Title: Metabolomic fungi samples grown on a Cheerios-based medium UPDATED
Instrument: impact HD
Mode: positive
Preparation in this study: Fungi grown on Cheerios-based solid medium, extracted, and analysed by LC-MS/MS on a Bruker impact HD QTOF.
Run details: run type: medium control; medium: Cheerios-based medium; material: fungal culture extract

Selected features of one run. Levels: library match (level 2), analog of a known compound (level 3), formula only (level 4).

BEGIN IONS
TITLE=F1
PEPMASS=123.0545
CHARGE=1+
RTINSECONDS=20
80.0495 100 C5H6N+
123.0550 60 C6H7N2O+ (precursor)
78.0335 37 C5H4N+
96.0444 21 C5H6NO+
79.0422 7
81.0524 6
END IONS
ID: Nicotinamide, NC(=O)c1cccnc1; C6H6N2O, [M+H]+. No standard was run. Likely class: Pyridines and derivatives. (p = 0.91).
Possible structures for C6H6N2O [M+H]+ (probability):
  Nicotinamide, NC(=O)c1cccnc1 (0.91)
  something else (0.09)

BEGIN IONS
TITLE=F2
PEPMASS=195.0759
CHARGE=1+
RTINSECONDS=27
119.0718 100 C8H9N+•
118.0645 81 C8H8N+
165.0658 80 C8H9N2O2+
130.0647 69
132.0554 54
131.0482 41
131.0720 36
102.0461 24 C8H6+•
148.0389 24 C8H6NO2+
148.0629 22 C8H8N2O+•
118.0400 22 C8H6O+•
129.0577 21
91.0530 17 C7H7+
177.0669 12
90.0472 10
159.0533 9
166.0656 7
89.0383 7 C7H5+
END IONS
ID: Composition C9H11N2O3+; not identified further. (p = 1.00).
Possible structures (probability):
  NC(CO)C(O)c1ccc([N+](=O)[O-])cc1 as [M+H-H2O]+ (0.30)
  NC1COC1c1ccc([N+](=O)[O-])cc1 as [M+H]+ (in silico) (0.03)
  something else (0.67)

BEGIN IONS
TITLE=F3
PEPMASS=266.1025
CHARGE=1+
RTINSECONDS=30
266.1005 100 C13H16NO5+ (precursor)
96.0441 52 C5H6NO+
125.0591 45 C7H9O2+
141.0534 34 C7H9O3+
182.0826 23
153.0540 22 C8H9O3+
129.0177 18 C5H5O4+
123.0793 15 C8H11O+
139.0410 14
68.9975 13 C3HO2+
91.0561 11
142.0578 8
136.0751 7 C8H10NO+
174.9885 6
97.0540 6
125.0944 5
121.0262 5
END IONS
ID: Level 4: C13H15NO5 | [M+H]+.

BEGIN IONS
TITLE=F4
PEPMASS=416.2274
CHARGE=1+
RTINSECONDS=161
202.1065 100 C9H16NO4+
145.0484 29 C6H9O4+
216.1233 16
123.1163 14 C9H15+
416.2274 12 C20H34NO8+ (precursor)
203.1104 8
102.0884 8
81.0688 7 C6H9+
84.0806 6 C5H10N+
228.1232 6 C11H18NO4+
101.0245 5
159.0645 4 C7H11O4+
END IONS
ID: C20H34NO8+; most likely C20H33NO8 as [M+H]+. No structure assigned. (p = 0.92)

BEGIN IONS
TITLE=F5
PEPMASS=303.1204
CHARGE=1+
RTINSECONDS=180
163.0721 100 C8H12NaO2+
303.1216 35 C15H20NaO5+ (precursor)
177.0885 19 C9H14NaO2+
177.0155 15 C7H6NaO4+
285.1105 10
121.1013 9 C9H13+
137.0936 7 C7H14NaO+
123.0795 7 C8H11O+
97.0689 6
164.0760 6
165.0889 6 C8H14NaO2+
109.0635 5 C7H9O+
239.1277 4 C13H19O4+
272.0497 4
144.0408 4
149.0937 4 C8H14NaO+
191.1042 4 C10H16NaO2+
END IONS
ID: C15H20NaO5+; most likely C15H20O5 as [M+Na]+. No structure assigned. (p = 0.92)

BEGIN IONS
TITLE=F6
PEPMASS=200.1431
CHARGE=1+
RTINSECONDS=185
170.0955 100 C12H12N+
200.1433 67 C14H18N+ (precursor)
171.1039 44 C12H13N+•
143.0722 25 C10H9N+•
157.0881 11 C11H11N+•
172.1063 5
END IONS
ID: C14H18N+; most likely C14H17N as [M+H]+. No structure assigned. Likely class: Quinolines and derivatives. (p = 0.98)

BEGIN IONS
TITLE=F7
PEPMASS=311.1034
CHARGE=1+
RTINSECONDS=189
146.0232 100
165.0659 11
177.0647 10 C9H9N2O2+
224.0693 8 C14H10NO2+
147.0252 8
252.0646 6 C15H10NO3+
120.0444 4 C7H6NO+
END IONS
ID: Neutral formula C17H14N2O4 ([M+H]+); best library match Cyclopenol, SMILES CN1C(=O)c2ccccc2NC(=O)C12OC2c1cccc(O)c1. Compound class: Organoheterocyclic compounds > Benzodiazepines.

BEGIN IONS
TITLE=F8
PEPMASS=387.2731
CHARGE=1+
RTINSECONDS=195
205.1304 100 C10H18N2NaO+
178.1197 27 C9H17NNaO+
206.1315 12
255.1211 10
183.0601 5
123.0421 4
END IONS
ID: Composition C20H36N4NaO2+; not identified further. (p = 0.98)

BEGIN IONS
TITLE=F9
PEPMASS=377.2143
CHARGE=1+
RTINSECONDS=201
177.0878 100 C7H9N6+
207.0986 43 C8H11N6O+
163.0716 40
178.0902 8
332.1378 6
END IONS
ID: C14H28N6O6, [M+H]+, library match (level 2). SMILES COCN(CO)c1nc(N(COC)COC)nc(N(COC)COC)n1

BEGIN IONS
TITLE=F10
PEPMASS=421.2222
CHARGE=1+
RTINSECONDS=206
141.0540 100 C7H9O3+
183.0643 85 C9H11O4+
139.0381 22 C7H7O3+
127.0742 17 C7H11O2+
184.0705 17
133.1004 14 C10H13+
235.1311 8 C14H19O3+
155.0716 8
121.1001 8 C9H13+
137.0960 7 C9H13O+
350.1193 7
159.1186 7
142.0578 6
161.1312 6 C12H17+
85.0640 6 C5H9O+
192.0663 5
203.1426 5 C14H19O+
189.1273 5 C13H17O+
END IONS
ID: C23H33O7+; most likely C23H32O7 as [M+H]+. No structure assigned. Likely class: Pyrans. (p = 0.80).
Possible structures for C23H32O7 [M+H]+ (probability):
  Norpenicyrone, COc1cc(=O)oc(C(C)(O)C=C(C)C(O)C(C)=CC2(C)OC(C)C3(C)OC23)c1C (0.07)
  COc1cc(=O)oc(C(C)(O)C(O)C(C)=CC(C)=CC2(C)OC(C)C3(C)OC23)c1C (0.05)
  something else (0.88)

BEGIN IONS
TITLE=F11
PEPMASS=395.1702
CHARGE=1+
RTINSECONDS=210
257.1170 100 C16H17O3+
229.1223 40 C15H17O2+
211.1113 39 C15H15O+
213.1269 28 C15H17O+
239.1060 25
183.1157 21 C14H15+
285.1117 21 C17H17O4+
185.1320 20 C14H17+
157.1006 19 C12H13+
241.1214 18 C16H17O2+
258.1201 18
201.1263 15 C14H17O+
143.0845 11 C11H11+
145.0999 10 C11H13+
230.1253 9
259.1309 9 C16H19O3+
231.1007 8 C14H15O3+
271.1335 8
END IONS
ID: C20H27O8+; most likely C20H26O8 as [M+H]+. No structure assigned. Likely class: Prenol lipids. (p = 0.97).
Possible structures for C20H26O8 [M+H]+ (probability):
  C=C1CC2OC(=O)C(C)C2C(CC(=O)O)(C(=O)OC)C1CCC(C)=CC(=O)O (0.13)
  pseudolaric acid B3, COC(=O)C1=CCC23CCC(C(C)(CCC(=O)O)OC2=O)C3(OC(C)=O)CC1 (0.11)
  something else (0.76)

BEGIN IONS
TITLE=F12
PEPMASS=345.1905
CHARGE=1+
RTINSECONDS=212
235.1691 100 C15H23O2+
217.1588 68 C15H21O+
263.1642 46 C16H23O3+
175.1481 46 C13H19+
245.1532 43 C16H21O2+
199.1477 41 C15H19+
111.0435 32 C6H7O2+
133.1012 31 C10H13+
147.0801 27 C10H11O+
207.1739 27 C14H23O+
189.1626 26 C14H21+
119.0846 26 C9H11+
105.0685 24 C8H9+
189.0895 23 C12H13O2+
95.0857 22 C7H11+
253.1794 21 C15H25O3+
121.1009 21 C9H13+
165.0906 20 C10H13O2+
END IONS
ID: C17H29O7+; most likely C17H28O7 as [M+H]+. No structure assigned. (p = 0.98).
Possible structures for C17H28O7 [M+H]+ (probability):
  3-hydroxytetradec-13-ene-1,3,4-tricarboxylic acid, C=CCCCCCCCCC(C(=O)O)C(O)(CCC(=O)O)C(=O)O (0.10)
  O=C1CCC(C(=O)O)(C(CCCCCCCCCCO)C(=O)O)O1 (0.06)
  O=C(O)CCCCCCCCCCC(=O)CC(CC(=O)O)C(=O)O (in silico) (0.03)
  something else (0.81)

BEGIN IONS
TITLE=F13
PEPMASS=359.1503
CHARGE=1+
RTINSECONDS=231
228.0763 100 C12H10N3O2+
230.0920 59 C12H12N3O2+
130.0639 56 C9H8N+
200.0803 36 C11H10N3O+
173.0707 23 C10H9N2O+
188.0820 21 C10H10N3O+
229.0814 18
170.0603 14 C11H8NO+
97.0645 8 C6H9O+
359.1462 8 C21H19N4O2+ (precursor)
147.0555 7 C8H7N2O+
202.1022 6
131.0660 6
231.0936 5
139.0739 5
95.0858 5 C7H11+
216.0780 4
174.0704 4
END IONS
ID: C21H19N4O2+; most likely C21H18N4O2 as [M+H]+. No structure assigned. Likely class: Diazanaphthalenes. (p = 0.96).
Possible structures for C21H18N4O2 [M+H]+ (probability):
  Fumiquinazoline F, CC1N=C(O)C(Cc2c[nH]c3ccccc23)n2c1nc1ccccc1c2=O (0.30)
  CC1C(=O)NC(Cc2c[nH]c3ccccc23)c2nc3ccccc3c(=O)n21 (0.05)
  CC1NC(=O)C(Cn2ccc3ccccc32)n2c1nc1ccccc1c2=O (0.04)
  CN1Cc2nc3ccccc3c(=O)n2C(Cc2c[nH]c3ccccc23)C1=O (in silico) (0.03)
  something else (0.58)

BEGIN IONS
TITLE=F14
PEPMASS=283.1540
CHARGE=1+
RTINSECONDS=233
107.0849 100 C8H11+
135.0800 65 C9H11O+
203.0698 61 C12H11O3+
177.0910 44 C11H13O2+
221.0806 28 C12H13O4+
149.0947 28 C10H13O+
121.0639 17 C8H9O+
175.0735 17
147.0803 17 C10H11O+
91.0546 16 C7H7+
105.0694 15 C8H9+
79.0542 15 C6H7+
131.0837 11
108.0880 11
204.0732 11
135.0439 10 C8H7O2+
107.0493 8 C7H7O+
117.0680 8
END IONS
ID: C15H23O5+; most likely C15H22O5 as [M+H]+. No structure assigned. (p = 0.92)

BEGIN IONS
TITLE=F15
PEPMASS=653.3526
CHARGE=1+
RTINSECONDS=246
263.1641 100 C16H23O3+
235.1692 99 C15H23O2+
245.1529 82 C16H21O2+
291.1586 57 C17H23O4+
273.1479 45 C17H21O3+
217.1586 36 C15H21O+
327.1776 30 C17H27O6+
281.1754 25
253.1792 24 C15H25O3+
309.1686 24 C17H25O5+
264.1662 18
199.1472 17 C15H19+
175.1479 15 C13H19+
227.1442 14
236.1722 14
292.1628 14
111.0432 13 C6H7O2+
237.1848 13 C15H25O2+
END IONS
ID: Composition C34H53O12+; not identified further. (p = 0.99).
Possible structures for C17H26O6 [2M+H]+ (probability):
  2-(1-carboxyundec-10-enyl)-5-oxooxolane-2-carboxylic acid, C=CCCCCCCCCC(C(=O)O)C1(C(=O)O)CCC(=O)O1 (0.30)
  CCCCCCC1C=CC(C(C)C(=O)O)C(C(=O)O)C1C(=O)O (0.07)
  CC1=C(C(=O)O)C(CCCCCCCCCCC(=O)O)OC1=O (in silico) (0.03)
  something else (0.60)

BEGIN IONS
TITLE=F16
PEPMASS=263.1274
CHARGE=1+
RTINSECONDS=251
147.0799 100 C10H11O+
175.0748 96 C11H11O2+
177.0912 87 C11H13O2+
221.0803 85 C12H13O4+
203.0697 76 C12H11O3+
135.0804 63 C9H11O+
107.0852 54 C8H11+
91.0540 54 C7H7+
149.0951 48 C10H13O+
131.0851 41 C10H11+
119.0848 41 C9H11+
105.0689 38 C8H9+
121.0644 37 C8H9O+
193.0877 32
129.0688 29 C10H9+
133.0635 26 C9H9O+
83.0481 25 C5H7O+
147.0433 23 C9H7O2+
END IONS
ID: C15H19O4+; most likely C15H18O4 as [M+H]+. No structure assigned. (p = 0.94).
Possible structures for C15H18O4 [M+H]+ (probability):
  CC=CC(=O)C1C(=O)OC(C)(C=CC=CCC)C1=O (0.14)
  Cyclogregatin, CCC=CC=CC1(C)OC2=C(C(=O)CC(C)O2)C1=O (0.10)
  something else (0.76)

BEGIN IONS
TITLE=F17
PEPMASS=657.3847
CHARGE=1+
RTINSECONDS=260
255.1953 100 C15H27O3+
209.1896 66 C14H25O+
237.1846 43 C15H25O2+
283.1903 27 C16H27O4+
265.1797 23 C16H25O3+
235.1691 19 C15H23O2+
263.1642 17 C16H23O3+
256.1986 17
247.1691 16 C16H23O2+
293.1745 13 C17H25O4+
245.1534 12 C16H21O2+
311.1856 11
210.1929 11
291.1589 11 C17H23O4+
219.1738 7 C15H23O+
238.1884 7
327.1804 7 C17H27O6+
191.1786 6 C14H23+
END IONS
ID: Composition C34H57O12+; not identified further. (p = 0.93).
Possible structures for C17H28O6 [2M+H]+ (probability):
  CCCCCCCCCCC(C(=O)O)C1(C(=O)O)CCC(=O)O1 (0.30)
  2-decyl-2-(5-oxooxolan-2-yl)propanedioic acid, CCCCCCCCCCC(C(=O)O)(C(=O)O)C1CCC(=O)O1 (0.04)
  2,16-dioxoheptadecanedioic acid, O=C(O)C(=O)CCCCCCCCCCCCCC(=O)C(=O)O (0.03)
  something else (0.63)

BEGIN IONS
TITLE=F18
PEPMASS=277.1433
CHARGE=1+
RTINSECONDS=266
107.0848 100 C8H11+
135.0798 57 C9H11O+
177.0903 40 C11H13O2+
109.1003 35 C8H13+
99.0441 33 C5H7O2+
149.0956 32 C10H13O+
131.0845 30 C10H11+
91.0537 29 C7H7+
105.0695 27 C8H9+
203.0694 27 C12H11O3+
121.0642 26 C8H9O+
159.0804 23 C11H11O+
79.0546 22 C6H7+
147.0797 19 C10H11O+
175.0746 17 C11H11O2+
144.0576 13
119.0843 13 C9H11+
108.0884 11
END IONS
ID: Composition C16H21O4+; not identified further. (p = 1.00)

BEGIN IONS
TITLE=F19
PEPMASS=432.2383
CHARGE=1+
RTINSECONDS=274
119.0858 100 C9H11+
135.0795 41 C9H11O+
107.0860 26 C8H11+
97.0624 15
123.0811 13
153.0549 13 C8H9O3+
139.0760 13
120.0893 12
175.1093 12
129.0542 12 C6H9O3+
223.1374 10
133.1001 10 C10H13+
165.0913 9 C10H13O2+
315.1983 9
296.0898 8
325.1896 8
123.1154 8 C9H15+
267.1156 6
END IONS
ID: Composition C24H34NO6+; not identified further. (p = 0.98)

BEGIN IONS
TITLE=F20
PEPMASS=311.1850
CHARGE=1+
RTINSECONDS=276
95.0848 100 C7H11+
265.1802 99
209.1898 99 C14H25O+
135.0796 86 C9H11O+
121.1010 82 C9H13+
145.1011 61 C11H13+
131.0853 61 C10H11+
121.0637 58 C8H9O+
93.0694 55 C7H9+
119.0848 47 C9H11+
105.0686 46 C8H9+
81.0705 46 C6H9+
149.0945 44
163.0736 42
135.1150 41
149.0591 41 C9H9O2+
125.0592 40 C7H9O2+
107.0856 39 C8H11+
END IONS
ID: Composition C17H27O5+; not identified further. (p = 0.96)

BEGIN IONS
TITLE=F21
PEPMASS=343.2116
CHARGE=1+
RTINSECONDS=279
265.1793 100 C16H25O3+
115.0382 57 C5H7O3+
125.0220 35 C6H5O3+
201.1639 34 C15H21+
137.0962 33 C9H13O+
209.1902 30 C14H25O+
93.0701 28 C7H9+
95.0839 28
247.1679 28 C16H23O2+
135.0435 25 C8H7O2+
219.1745 25
266.1845 25
109.1012 24 C8H13+
111.0427 23 C6H7O2+
121.0995 23
121.0630 22
81.0701 21 C6H9+
149.0590 21 C9H9O2+
END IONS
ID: C18H31O6+; most likely C18H30O6 as [M+H]+. No structure assigned. (p = 0.92)

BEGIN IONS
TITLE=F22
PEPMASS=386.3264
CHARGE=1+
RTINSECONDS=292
308.2949 100 C20H38NO+
326.3048 57 C20H40NO2+
368.3158 25 C22H42NO3+
309.2972 23
327.3099 13
280.2989 12 C19H38N+
95.0848 10 C7H11+
290.2844 9 C20H36N+
369.3185 6
291.2673 6 C20H35O+
264.2681 5 C18H34N+
149.1314 5 C11H17+
139.0369 5
273.2592 5
109.0993 4
137.1323 4 C10H17+
END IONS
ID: Composition C22H44NO4+; not identified further. (p = 1.00)

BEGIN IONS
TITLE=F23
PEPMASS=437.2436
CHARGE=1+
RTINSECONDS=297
437.2438 100 C26H33N2O4+ (precursor)
283.1437 70 C17H19N2O2+
419.2335 63
269.1276 41 C16H17N2O2+
252.1234 23
149.0955 22 C10H13O+
420.2353 22
284.1471 20
242.1170 18 C15H16NO2+
237.1013 18 C15H13N2O+
255.1471 15 C16H19N2O+
285.1593 13 C17H21N2O2+
253.1296 12 C13H19NO4+•
268.1195 11 C16H16N2O2+•
251.1164 8 C16H15N2O+
255.1105 8
253.0965 7 C15H13N2O2+
241.1345 7
END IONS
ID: Composition C26H33N2O4+; not identified further. (p = 0.92)

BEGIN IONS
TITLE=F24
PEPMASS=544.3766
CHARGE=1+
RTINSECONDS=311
184.0727 100 C5H15NO4P+
544.3753 22 C29H55NO6P+ (precursor)
86.0953 6 C5H12N+
185.0766 5
124.9989 4 C2H6O4P+
END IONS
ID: Composition C29H55NO6P+; not identified further. (p = 0.97).
Possible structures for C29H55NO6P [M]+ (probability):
  CC1CC=CCCC=CCCCCCCCCCCCCC(OP(=O)(O)OCC[N+](C)(C)C)CC(=O)O1 (0.11)
  something else (0.89)

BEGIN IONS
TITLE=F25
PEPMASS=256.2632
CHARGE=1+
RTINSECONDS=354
256.2634 100 C16H34NO+ (precursor)
102.0902 10 C5H12NO+
88.0754 8 C4H10NO+
137.0941 7
109.1000 4 C8H13+
123.0792 3
130.1226 2 C7H16NO+
116.1071 2 C6H14NO+
121.0989 2
97.0642 2 C6H9O+
139.0717 1
125.0940 1
107.0823 1
133.1022 1
214.2167 1 C13H28NO+
144.1344 1
81.0703 1 C6H9+
117.1105 1
END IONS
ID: C16H34NO+; most likely C16H33NO as [M+H]+. No structure assigned. Likely class: Fatty Acyls. (p = 0.93).
Possible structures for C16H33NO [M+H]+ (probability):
  Palmitamide, CCCCCCCCCCCCCCCC(N)=O (0.49)
  something else (0.51)
